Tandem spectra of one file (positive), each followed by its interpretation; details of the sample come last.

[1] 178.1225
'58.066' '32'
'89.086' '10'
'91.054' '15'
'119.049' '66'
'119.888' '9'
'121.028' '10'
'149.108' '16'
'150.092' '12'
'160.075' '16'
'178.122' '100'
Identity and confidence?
The ion is C11H16NO+. tR 1.4 min.
Possible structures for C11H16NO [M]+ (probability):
  (3-formylphenyl)methyl-trimethylazanium, C[N+](C)(C)Cc1cccc(C=O)c1: 0.34
  (2-formylphenyl)methyl-trimethylazanium, C[N+](C)(C)Cc1ccccc1C=O: 0.27
  trimethyl(phenacyl)azanium, C[N+](C)(C)CC(=O)c1ccccc1: 0.16
  (4-formylphenyl)methyl-trimethylazanium, C[N+](C)(C)Cc1ccc(C=O)cc1: 0.04
  something else: 0.19
Peaks:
  m/z 58.066 C3H8N+
  m/z 91.054 C7H7+
  m/z 119.049 C8H7O+
  m/z 150.092 C9H12NO+
  m/z 178.122 precursor

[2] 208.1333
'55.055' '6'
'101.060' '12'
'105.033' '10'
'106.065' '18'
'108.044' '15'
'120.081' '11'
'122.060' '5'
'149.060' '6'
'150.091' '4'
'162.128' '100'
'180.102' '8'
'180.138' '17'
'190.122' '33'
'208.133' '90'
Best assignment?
The ion is C12H18NO2+. tR 2.6 min.
Peaks:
  m/z 55.055 C4H7+
  m/z 101.060 C5H9O2+
  m/z 105.033 C7H5O+
  m/z 106.065 C7H8N+
  m/z 108.044 C6H6NO+
  m/z 120.081 C8H10N+
  m/z 122.060 C7H8NO+
  m/z 149.060 C9H9O2+
  m/z 150.091 C9H12NO+
  m/z 162.128 C11H16N+
  m/z 180.102 C10H14NO2+
  m/z 180.138 C11H18NO+
  m/z 190.122 C12H16NO+
  m/z 208.133 precursor

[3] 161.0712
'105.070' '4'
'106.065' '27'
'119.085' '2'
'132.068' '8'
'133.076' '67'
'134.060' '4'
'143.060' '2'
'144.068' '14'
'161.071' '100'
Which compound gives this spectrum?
C9H9N2O+; most likely C9H8N2O as [M+H]+. No structure assigned. tR 2.9 min.
Possible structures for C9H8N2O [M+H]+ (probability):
  N-(1H-indol-3-yl)formamide, O=CNc1c[nH]c2ccccc12: 0.20
  4-(1,3-oxazol-5-yl)aniline, Nc1ccc(-c2cnco2)cc1: 0.04
  something else: 0.76
Peaks:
  m/z 105.070 C8H9+
  m/z 106.065 C7H8N+
  m/z 132.068 C8H8N2+•
  m/z 133.076 C8H9N2+
  m/z 134.060 C8H8NO+
  m/z 144.068 C9H8N2+•
  m/z 161.071 precursor

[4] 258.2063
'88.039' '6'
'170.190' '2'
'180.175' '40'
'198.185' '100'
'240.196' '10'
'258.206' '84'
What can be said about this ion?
C14H28NO3+; most likely C14H27NO3 as [M+H]+. No structure assigned. Class: Carboxylic acids and derivatives. tR 3.7 min.
Peaks:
  m/z 88.039 C3H6NO2+
  m/z 180.175 C12H22N+
  m/z 198.185 C12H24NO+
  m/z 240.196 C14H26NO2+
  m/z 258.206 precursor

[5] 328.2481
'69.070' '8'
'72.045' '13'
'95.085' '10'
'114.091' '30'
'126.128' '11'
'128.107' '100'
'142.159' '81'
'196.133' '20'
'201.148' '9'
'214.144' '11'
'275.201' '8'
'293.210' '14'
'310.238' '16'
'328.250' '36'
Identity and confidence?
C18H34NO4+; most likely C18H33NO4 as [M+H]+. No structure assigned. tR 4.2 min.
Possible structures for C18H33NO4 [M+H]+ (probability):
  10-nitrooleic acid, CCCCCCCCC(=CCCCCCCCC(=O)O)[N+](=O)[O-]: 0.20
  9-nitrooctadecenoic acid, CCCCCCCCC=C(CCCCCCCC(=O)O)[N+](=O)[O-]: 0.12
  something else: 0.68
Peaks:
  m/z 69.070 C5H9+
  m/z 72.045 C3H6NO+
  m/z 95.085 C7H11+
  m/z 114.091 C6H12NO+
  m/z 126.128 C8H16N+
  m/z 128.107 C7H14NO+
  m/z 142.159 C9H20N+
  m/z 196.133 C11H18NO2+
  m/z 201.148 C11H21O3+
  m/z 214.144 C11H20NO3+
  m/z 275.201 C18H27O2+
  m/z 293.210 C18H29O3+
  m/z 310.238 C18H32NO3+
  m/z 328.250 precursor

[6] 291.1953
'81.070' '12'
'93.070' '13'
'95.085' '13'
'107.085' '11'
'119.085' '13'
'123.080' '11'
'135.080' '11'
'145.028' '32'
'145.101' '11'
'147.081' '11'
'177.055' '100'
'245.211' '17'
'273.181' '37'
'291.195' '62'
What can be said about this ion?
The ion is C18H27O3+. tR 4.7 min.
Peaks:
  m/z 81.070 C6H9+
  m/z 93.070 C7H9+
  m/z 95.085 C7H11+
  m/z 107.085 C8H11+
  m/z 119.085 C9H11+
  m/z 123.080 C8H11O+
  m/z 135.080 C9H11O+
  m/z 145.028 C9H5O2+
  m/z 145.101 C11H13+
  m/z 147.081 C10H11O+
  m/z 177.055 C10H9O3+
  m/z 291.195 precursor

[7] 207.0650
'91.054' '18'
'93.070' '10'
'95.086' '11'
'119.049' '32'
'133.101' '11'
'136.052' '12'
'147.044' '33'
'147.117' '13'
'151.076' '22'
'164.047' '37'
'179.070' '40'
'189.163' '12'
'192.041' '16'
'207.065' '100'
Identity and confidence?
The ion is C11H11O4+. tR 4.8 min.
Peaks:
  m/z 91.054 C7H7+
  m/z 93.070 C7H9+
  m/z 119.049 C8H7O+
  m/z 136.052 C8H8O2+•
  m/z 147.044 C9H7O2+
  m/z 151.076 C9H11O2+
  m/z 164.047 C9H8O3+•
  m/z 179.070 C10H11O3+
  m/z 192.041 C10H8O4+•
  m/z 207.065 precursor

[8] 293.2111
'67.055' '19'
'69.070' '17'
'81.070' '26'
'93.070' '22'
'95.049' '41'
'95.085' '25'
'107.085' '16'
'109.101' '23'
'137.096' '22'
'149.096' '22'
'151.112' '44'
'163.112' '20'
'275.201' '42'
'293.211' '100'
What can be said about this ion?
The ion is C18H29O3+. tR 5.1 min.
Peaks:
  m/z 67.055 C5H7+
  m/z 69.070 C5H9+
  m/z 81.070 C6H9+
  m/z 93.070 C7H9+
  m/z 95.049 C6H7O+
  m/z 95.085 C7H11+
  m/z 107.085 C8H11+
  m/z 109.101 C8H13+
  m/z 137.096 C9H13O+
  m/z 149.096 C10H13O+
  m/z 151.112 C10H15O+
  m/z 163.112 C11H15O+
  m/z 275.201 C18H27O2+
  m/z 293.211 precursor

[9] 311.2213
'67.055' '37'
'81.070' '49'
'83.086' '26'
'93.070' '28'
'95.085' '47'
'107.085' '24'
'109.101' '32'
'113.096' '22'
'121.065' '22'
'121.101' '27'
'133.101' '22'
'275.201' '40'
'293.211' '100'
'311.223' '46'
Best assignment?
The ion is C18H31O4+. tR 5.4 min.
Peaks:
  m/z 67.055 C5H7+
  m/z 81.070 C6H9+
  m/z 83.086 C6H11+
  m/z 93.070 C7H9+
  m/z 95.085 C7H11+
  m/z 107.085 C8H11+
  m/z 109.101 C8H13+
  m/z 113.096 C7H13O+
  m/z 121.065 C8H9O+
  m/z 133.101 C10H13+
  m/z 275.201 C18H27O2+
  m/z 293.211 C18H29O3+
  m/z 311.223 precursor

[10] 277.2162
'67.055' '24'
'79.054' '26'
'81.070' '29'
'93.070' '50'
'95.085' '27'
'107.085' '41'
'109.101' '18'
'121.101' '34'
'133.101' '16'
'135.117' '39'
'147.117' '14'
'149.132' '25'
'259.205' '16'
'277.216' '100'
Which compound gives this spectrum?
The ion is C18H29O2+. tR 5.4 min.
Peaks:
  m/z 67.055 C5H7+
  m/z 79.054 C6H7+
  m/z 81.070 C6H9+
  m/z 93.070 C7H9+
  m/z 95.085 C7H11+
  m/z 107.085 C8H11+
  m/z 109.101 C8H13+
  m/z 133.101 C10H13+
  m/z 135.117 C10H15+
  m/z 147.117 C11H15+
  m/z 149.132 C11H17+
  m/z 259.205 C18H27O+
  m/z 277.216 precursor

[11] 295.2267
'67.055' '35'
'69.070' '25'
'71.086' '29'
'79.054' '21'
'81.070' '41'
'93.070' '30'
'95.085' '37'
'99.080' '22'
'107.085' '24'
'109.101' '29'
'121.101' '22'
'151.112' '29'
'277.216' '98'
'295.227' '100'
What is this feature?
The ion is C18H31O3+. tR 5.5 min.
Peaks:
  m/z 67.055 C5H7+
  m/z 69.070 C5H9+
  m/z 71.086 C5H11+
  m/z 79.054 C6H7+
  m/z 81.070 C6H9+
  m/z 93.070 C7H9+
  m/z 95.085 C7H11+
  m/z 99.080 C6H11O+
  m/z 107.085 C8H11+
  m/z 109.101 C8H13+
  m/z 151.112 C10H15O+
  m/z 277.216 C18H29O2+
  m/z 295.227 precursor

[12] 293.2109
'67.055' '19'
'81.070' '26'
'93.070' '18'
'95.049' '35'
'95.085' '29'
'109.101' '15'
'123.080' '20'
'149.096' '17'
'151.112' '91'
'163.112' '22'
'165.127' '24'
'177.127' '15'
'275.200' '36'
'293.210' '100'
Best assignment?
The ion is C18H29O3+. tR 5.5 min.
Peaks:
  m/z 67.055 C5H7+
  m/z 81.070 C6H9+
  m/z 93.070 C7H9+
  m/z 95.049 C6H7O+
  m/z 95.085 C7H11+
  m/z 109.101 C8H13+
  m/z 123.080 C8H11O+
  m/z 149.096 C10H13O+
  m/z 151.112 C10H15O+
  m/z 163.112 C11H15O+
  m/z 165.127 C11H17O+
  m/z 177.127 C12H17O+
  m/z 275.200 C18H27O2+
  m/z 293.210 precursor

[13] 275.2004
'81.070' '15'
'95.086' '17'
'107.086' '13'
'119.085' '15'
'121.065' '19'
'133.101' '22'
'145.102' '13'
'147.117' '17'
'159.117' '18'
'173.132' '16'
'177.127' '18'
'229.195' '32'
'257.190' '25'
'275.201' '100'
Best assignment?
The ion is C18H27O2+. Class: Fatty Acyls. tR 5.6 min.
Peaks:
  m/z 81.070 C6H9+
  m/z 95.086 C7H11+
  m/z 107.086 C8H11+
  m/z 119.085 C9H11+
  m/z 121.065 C8H9O+
  m/z 133.101 C10H13+
  m/z 145.102 C11H13+
  m/z 147.117 C11H15+
  m/z 159.117 C12H15+
  m/z 173.132 C13H17+
  m/z 177.127 C12H17O+
  m/z 229.195 C17H25+
  m/z 257.190 C18H25O+
  m/z 275.201 precursor

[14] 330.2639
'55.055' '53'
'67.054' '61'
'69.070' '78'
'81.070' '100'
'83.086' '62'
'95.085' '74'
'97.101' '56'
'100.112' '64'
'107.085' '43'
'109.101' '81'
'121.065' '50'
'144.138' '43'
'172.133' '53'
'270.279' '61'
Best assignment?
The ion is C18H36NO4+. tR 5.8 min.
Peaks:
  m/z 55.055 C4H7+
  m/z 67.054 C5H7+
  m/z 69.070 C5H9+
  m/z 81.070 C6H9+
  m/z 83.086 C6H11+
  m/z 95.085 C7H11+
  m/z 97.101 C7H13+
  m/z 107.085 C8H11+
  m/z 109.101 C8H13+
  m/z 121.065 C8H9O+
  m/z 172.133 C9H18NO2+

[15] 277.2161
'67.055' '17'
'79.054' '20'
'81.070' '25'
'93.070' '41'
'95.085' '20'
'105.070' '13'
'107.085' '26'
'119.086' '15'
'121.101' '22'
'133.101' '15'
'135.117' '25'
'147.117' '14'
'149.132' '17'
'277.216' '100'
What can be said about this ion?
The ion is C18H29O2+. tR 5.8 min.
Peaks:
  m/z 67.055 C5H7+
  m/z 79.054 C6H7+
  m/z 81.070 C6H9+
  m/z 93.070 C7H9+
  m/z 95.085 C7H11+
  m/z 105.070 C8H9+
  m/z 107.085 C8H11+
  m/z 119.086 C9H11+
  m/z 133.101 C10H13+
  m/z 135.117 C10H15+
  m/z 147.117 C11H15+
  m/z 149.132 C11H17+
  m/z 277.216 precursor

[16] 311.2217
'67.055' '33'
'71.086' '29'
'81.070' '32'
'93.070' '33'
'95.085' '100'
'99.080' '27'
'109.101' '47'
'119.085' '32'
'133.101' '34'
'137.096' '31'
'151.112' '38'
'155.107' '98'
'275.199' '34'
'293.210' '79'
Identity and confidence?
The ion is C18H31O4+. tR 5.8 min.
Peaks:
  m/z 67.055 C5H7+
  m/z 71.086 C5H11+
  m/z 81.070 C6H9+
  m/z 93.070 C7H9+
  m/z 95.085 C7H11+
  m/z 99.080 C6H11O+
  m/z 109.101 C8H13+
  m/z 119.085 C9H11+
  m/z 133.101 C10H13+
  m/z 137.096 C9H13O+
  m/z 151.112 C10H15O+
  m/z 155.107 C9H15O2+
  m/z 293.210 C18H29O3+

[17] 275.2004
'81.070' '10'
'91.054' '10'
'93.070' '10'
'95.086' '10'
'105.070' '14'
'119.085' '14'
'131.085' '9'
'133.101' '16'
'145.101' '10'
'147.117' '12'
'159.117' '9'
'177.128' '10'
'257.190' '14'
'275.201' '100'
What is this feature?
The ion is C18H27O2+. Class: Fatty Acyls. tR 6.0 min.
Peaks:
  m/z 81.070 C6H9+
  m/z 91.054 C7H7+
  m/z 93.070 C7H9+
  m/z 95.086 C7H11+
  m/z 105.070 C8H9+
  m/z 119.085 C9H11+
  m/z 131.085 C10H11+
  m/z 133.101 C10H13+
  m/z 145.101 C11H13+
  m/z 147.117 C11H15+
  m/z 159.117 C12H15+
  m/z 177.128 C12H17O+
  m/z 257.190 C18H25O+
  m/z 275.201 precursor

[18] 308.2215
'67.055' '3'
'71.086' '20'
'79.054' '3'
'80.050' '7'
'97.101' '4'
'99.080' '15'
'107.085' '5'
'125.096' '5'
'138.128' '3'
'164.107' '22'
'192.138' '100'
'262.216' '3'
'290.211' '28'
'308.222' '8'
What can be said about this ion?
C18H30NO3+; most likely C18H29NO3 as [M+H]+. No structure assigned. tR 6.1 min.
Peaks:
  m/z 71.086 C5H11+
  m/z 80.050 C5H6N+
  m/z 99.080 C6H11O+
  m/z 107.085 C8H11+
  m/z 125.096 C8H13O+
  m/z 164.107 C10H14NO+
  m/z 192.138 C12H18NO+
  m/z 290.211 C18H28NO2+
  m/z 308.222 precursor

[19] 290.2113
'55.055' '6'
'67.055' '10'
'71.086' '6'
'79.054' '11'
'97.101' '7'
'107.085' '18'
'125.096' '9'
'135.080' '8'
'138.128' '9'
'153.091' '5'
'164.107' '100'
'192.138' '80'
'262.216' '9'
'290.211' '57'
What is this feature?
The ion is C18H28NO2+. tR 6.1 min.
Peaks:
  m/z 55.055 C4H7+
  m/z 67.055 C5H7+
  m/z 71.086 C5H11+
  m/z 79.054 C6H7+
  m/z 97.101 C7H13+
  m/z 107.085 C8H11+
  m/z 125.096 C8H13O+
  m/z 135.080 C9H11O+
  m/z 138.128 C9H16N+
  m/z 153.091 C9H13O2+
  m/z 164.107 C10H14NO+
  m/z 192.138 C12H18NO+
  m/z 262.216 C17H28NO+
  m/z 290.211 precursor

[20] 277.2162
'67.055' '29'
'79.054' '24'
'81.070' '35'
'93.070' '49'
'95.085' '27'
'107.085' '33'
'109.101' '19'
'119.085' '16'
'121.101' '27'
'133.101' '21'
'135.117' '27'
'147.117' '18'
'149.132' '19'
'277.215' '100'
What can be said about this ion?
The ion is C18H29O2+. tR 6.2 min.
Peaks:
  m/z 67.055 C5H7+
  m/z 79.054 C6H7+
  m/z 81.070 C6H9+
  m/z 93.070 C7H9+
  m/z 95.085 C7H11+
  m/z 107.085 C8H11+
  m/z 109.101 C8H13+
  m/z 119.085 C9H11+
  m/z 133.101 C10H13+
  m/z 135.117 C10H15+
  m/z 147.117 C11H15+
  m/z 149.132 C11H17+
  m/z 277.215 precursor

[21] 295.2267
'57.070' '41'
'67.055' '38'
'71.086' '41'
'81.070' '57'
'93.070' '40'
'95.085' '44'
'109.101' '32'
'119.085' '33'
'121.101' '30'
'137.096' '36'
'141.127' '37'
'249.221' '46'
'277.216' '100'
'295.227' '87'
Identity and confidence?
The ion is C18H31O3+. tR 6.3 min.
Peaks:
  m/z 57.070 C4H9+
  m/z 67.055 C5H7+
  m/z 71.086 C5H11+
  m/z 81.070 C6H9+
  m/z 93.070 C7H9+
  m/z 95.085 C7H11+
  m/z 109.101 C8H13+
  m/z 119.085 C9H11+
  m/z 137.096 C9H13O+
  m/z 141.127 C9H17O+
  m/z 249.221 C17H29O+
  m/z 277.216 C18H29O2+
  m/z 295.227 precursor

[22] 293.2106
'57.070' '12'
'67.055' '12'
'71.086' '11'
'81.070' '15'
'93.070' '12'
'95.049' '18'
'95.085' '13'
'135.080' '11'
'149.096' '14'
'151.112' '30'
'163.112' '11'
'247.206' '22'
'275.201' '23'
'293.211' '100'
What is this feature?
The ion is C18H29O3+. Class: Fatty Acyls. tR 6.3 min.
Peaks:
  m/z 57.070 C4H9+
  m/z 67.055 C5H7+
  m/z 71.086 C5H11+
  m/z 81.070 C6H9+
  m/z 93.070 C7H9+
  m/z 95.049 C6H7O+
  m/z 95.085 C7H11+
  m/z 135.080 C9H11O+
  m/z 149.096 C10H13O+
  m/z 151.112 C10H15O+
  m/z 163.112 C11H15O+
  m/z 247.206 C17H27O+
  m/z 275.201 C18H27O2+
  m/z 293.211 precursor

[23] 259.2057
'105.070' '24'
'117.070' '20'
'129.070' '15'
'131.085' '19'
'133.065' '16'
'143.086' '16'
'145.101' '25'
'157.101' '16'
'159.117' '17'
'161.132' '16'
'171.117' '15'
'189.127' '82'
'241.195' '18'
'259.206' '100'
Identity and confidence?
The ion is C18H27O+. Class: Fatty Acyls. tR 6.5 min.
Peaks:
  m/z 105.070 C8H9+
  m/z 117.070 C9H9+
  m/z 129.070 C10H9+
  m/z 131.085 C10H11+
  m/z 133.065 C9H9O+
  m/z 143.086 C11H11+
  m/z 145.101 C11H13+
  m/z 157.101 C12H13+
  m/z 159.117 C12H15+
  m/z 161.132 C12H17+
  m/z 171.117 C13H15+
  m/z 189.127 C13H17O+
  m/z 241.195 C18H25+
  m/z 259.206 precursor

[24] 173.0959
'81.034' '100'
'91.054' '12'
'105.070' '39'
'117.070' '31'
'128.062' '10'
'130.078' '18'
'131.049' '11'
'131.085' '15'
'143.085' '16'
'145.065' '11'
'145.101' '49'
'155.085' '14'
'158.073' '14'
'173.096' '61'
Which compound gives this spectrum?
The ion is C12H13O+. tR 6.5 min.
Peaks:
  m/z 81.034 C5H5O+
  m/z 91.054 C7H7+
  m/z 105.070 C8H9+
  m/z 117.070 C9H9+
  m/z 130.078 C10H10+•
  m/z 131.049 C9H7O+
  m/z 131.085 C10H11+
  m/z 143.085 C11H11+
  m/z 145.065 C10H9O+
  m/z 145.101 C11H13+
  m/z 155.085 C12H11+
  m/z 158.073 C11H10O+•
  m/z 173.096 precursor

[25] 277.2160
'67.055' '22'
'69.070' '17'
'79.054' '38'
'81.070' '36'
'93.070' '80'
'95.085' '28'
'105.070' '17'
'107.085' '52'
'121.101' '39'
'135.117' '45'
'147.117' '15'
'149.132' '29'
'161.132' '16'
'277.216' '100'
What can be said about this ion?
The ion is C18H29O2+. tR 6.6 min.
Peaks:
  m/z 67.055 C5H7+
  m/z 69.070 C5H9+
  m/z 79.054 C6H7+
  m/z 81.070 C6H9+
  m/z 93.070 C7H9+
  m/z 95.085 C7H11+
  m/z 105.070 C8H9+
  m/z 107.085 C8H11+
  m/z 135.117 C10H15+
  m/z 147.117 C11H15+
  m/z 149.132 C11H17+
  m/z 161.132 C12H17+
  m/z 277.216 precursor

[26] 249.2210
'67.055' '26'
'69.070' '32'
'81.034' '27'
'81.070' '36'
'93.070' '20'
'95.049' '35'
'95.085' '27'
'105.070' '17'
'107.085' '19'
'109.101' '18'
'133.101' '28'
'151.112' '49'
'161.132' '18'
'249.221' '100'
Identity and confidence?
The ion is C17H29O+. tR 6.7 min.
Peaks:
  m/z 67.055 C5H7+
  m/z 69.070 C5H9+
  m/z 81.034 C5H5O+
  m/z 81.070 C6H9+
  m/z 93.070 C7H9+
  m/z 95.049 C6H7O+
  m/z 95.085 C7H11+
  m/z 105.070 C8H9+
  m/z 107.085 C8H11+
  m/z 109.101 C8H13+
  m/z 133.101 C10H13+
  m/z 151.112 C10H15O+
  m/z 161.132 C12H17+
  m/z 249.221 precursor

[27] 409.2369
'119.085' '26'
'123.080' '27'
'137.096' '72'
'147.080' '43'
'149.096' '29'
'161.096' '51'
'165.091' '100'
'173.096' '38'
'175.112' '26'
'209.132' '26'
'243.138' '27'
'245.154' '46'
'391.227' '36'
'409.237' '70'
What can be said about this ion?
The ion is C26H33O4+. tR 6.7 min.
Peaks:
  m/z 119.085 C9H11+
  m/z 123.080 C8H11O+
  m/z 137.096 C9H13O+
  m/z 147.080 C10H11O+
  m/z 149.096 C10H13O+
  m/z 161.096 C11H13O+
  m/z 165.091 C10H13O2+
  m/z 173.096 C12H13O+
  m/z 175.112 C12H15O+
  m/z 209.132 C16H17+
  m/z 243.138 C16H19O2+
  m/z 245.154 C16H21O2+
  m/z 391.227 C26H31O3+
  m/z 409.237 precursor

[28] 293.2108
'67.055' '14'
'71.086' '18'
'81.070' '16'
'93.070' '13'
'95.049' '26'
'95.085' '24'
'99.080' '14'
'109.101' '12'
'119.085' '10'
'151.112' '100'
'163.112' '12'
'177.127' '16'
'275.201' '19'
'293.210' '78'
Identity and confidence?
The ion is C18H29O3+. tR 6.7 min.
Peaks:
  m/z 67.055 C5H7+
  m/z 71.086 C5H11+
  m/z 81.070 C6H9+
  m/z 93.070 C7H9+
  m/z 95.049 C6H7O+
  m/z 95.085 C7H11+
  m/z 99.080 C6H11O+
  m/z 109.101 C8H13+
  m/z 119.085 C9H11+
  m/z 151.112 C10H15O+
  m/z 163.112 C11H15O+
  m/z 177.127 C12H17O+
  m/z 275.201 C18H27O2+
  m/z 293.210 precursor

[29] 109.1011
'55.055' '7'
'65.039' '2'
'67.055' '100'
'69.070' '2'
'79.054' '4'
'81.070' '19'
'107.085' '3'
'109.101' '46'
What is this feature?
The ion is C8H13+. tR 6.8 min.
Peaks:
  m/z 55.055 C4H7+
  m/z 67.055 C5H7+
  m/z 81.070 C6H9+
  m/z 109.101 precursor

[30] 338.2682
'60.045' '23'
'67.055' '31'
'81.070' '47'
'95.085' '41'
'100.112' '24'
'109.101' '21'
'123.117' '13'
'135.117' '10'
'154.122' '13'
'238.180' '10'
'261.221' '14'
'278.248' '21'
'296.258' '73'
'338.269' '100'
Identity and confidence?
The ion is C20H36NO3+. tR 6.9 min.
Peaks:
  m/z 60.045 C2H6NO+
  m/z 67.055 C5H7+
  m/z 81.070 C6H9+
  m/z 95.085 C7H11+
  m/z 100.112 C6H14N+
  m/z 109.101 C8H13+
  m/z 123.117 C9H15+
  m/z 135.117 C10H15+
  m/z 154.122 C9H16NO+
  m/z 238.180 C14H24NO2+
  m/z 261.221 C18H29O+
  m/z 278.248 C18H32NO+
  m/z 296.258 C18H34NO2+
  m/z 338.269 precursor

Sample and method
Source given for the study: environmental samples
MS platform: Q Exactive
Method: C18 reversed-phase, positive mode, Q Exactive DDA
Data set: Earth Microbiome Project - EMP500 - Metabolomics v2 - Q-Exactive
